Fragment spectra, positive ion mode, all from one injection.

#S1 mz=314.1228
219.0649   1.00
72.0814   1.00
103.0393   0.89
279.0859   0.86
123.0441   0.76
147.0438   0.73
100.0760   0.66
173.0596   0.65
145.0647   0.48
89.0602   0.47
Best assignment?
Ion formula C14H20NO7+; adduct and structure open. (p = 1.00). CE 27.5.
Peak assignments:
  89.0602 C4H9O2+
  103.0393 C4H7O3+
  123.0441 C7H7O2+
  145.0647 C10H9O+
  147.0438 C9H7O2+
  173.0596 C11H9O2+
  219.0649 C12H11O4+ loss of C2H9NO3
  279.0859 C14H15O6+ loss of H2O + NH3

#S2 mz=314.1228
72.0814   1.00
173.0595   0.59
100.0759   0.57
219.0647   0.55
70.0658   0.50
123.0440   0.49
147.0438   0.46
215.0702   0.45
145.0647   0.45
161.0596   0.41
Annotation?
Ion formula C14H20NO7+; adduct and structure open. (p = 1.00). CE 27.5.
Peak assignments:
  123.0440 C7H7O2+
  145.0647 C10H9O+
  147.0438 C9H7O2+
  161.0596 C10H9O2+
  173.0595 C11H9O2+
  215.0702 C13H11O3+ loss of CH9NO4
  219.0647 C12H11O4+ loss of C2H9NO3

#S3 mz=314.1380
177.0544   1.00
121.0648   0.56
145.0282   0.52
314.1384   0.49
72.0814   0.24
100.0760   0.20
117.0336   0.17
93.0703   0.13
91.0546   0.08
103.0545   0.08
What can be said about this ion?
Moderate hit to feruloyltyramine, c1cc(CCNC(=O)C=Cc2ccc(O)c(OC)c2)ccc1O; C18H19NO4 as [M+H]+. The formula is firmer than the structure. CE 27.5.
Peak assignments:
  91.0546 C7H7+
  93.0703 C7H9+
  103.0545 C8H7+
  117.0336 C8H5O+
  121.0648 C8H9O+
  145.0282 C9H5O2+
  177.0544 C10H9O3+
  314.1384 C18H20NO4+ precursor

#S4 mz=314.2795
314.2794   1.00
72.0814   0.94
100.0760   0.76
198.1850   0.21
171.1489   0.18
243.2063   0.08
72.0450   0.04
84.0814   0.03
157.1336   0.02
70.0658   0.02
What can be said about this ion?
Ion C17H36N3O2+, likely [M+H]+ of C17H35N3O2; structure open. (p = 0.78). CE 27.5.
Peak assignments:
  72.0450 C3H6NO+
  72.0814 C4H10N+
  100.0760 C5H10NO+
  171.1489 C9H19N2O+
  198.1850 C12H24NO+
  243.2063 C13H27N2O2+ loss of C4H9N
  314.2794 C17H36N3O2+ precursor

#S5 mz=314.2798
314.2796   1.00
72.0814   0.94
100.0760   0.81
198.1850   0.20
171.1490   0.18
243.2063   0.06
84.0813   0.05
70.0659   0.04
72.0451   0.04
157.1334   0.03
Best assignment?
Ion C17H36N3O2+, likely [M+H]+ of C17H35N3O2; structure open. (p = 0.78). CE 27.5.
Peak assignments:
  70.0659 C4H8N+
  72.0451 C3H6NO+
  72.0814 C4H10N+
  84.0813 C5H10N+
  100.0760 C5H10NO+
  171.1490 C9H19N2O+
  198.1850 C12H24NO+
  243.2063 C13H27N2O2+ loss of C4H9N
  314.2796 C17H36N3O2+ precursor

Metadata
Organism listed for the study: Pithecellobium dulce
Instrument: Q Exactive
Data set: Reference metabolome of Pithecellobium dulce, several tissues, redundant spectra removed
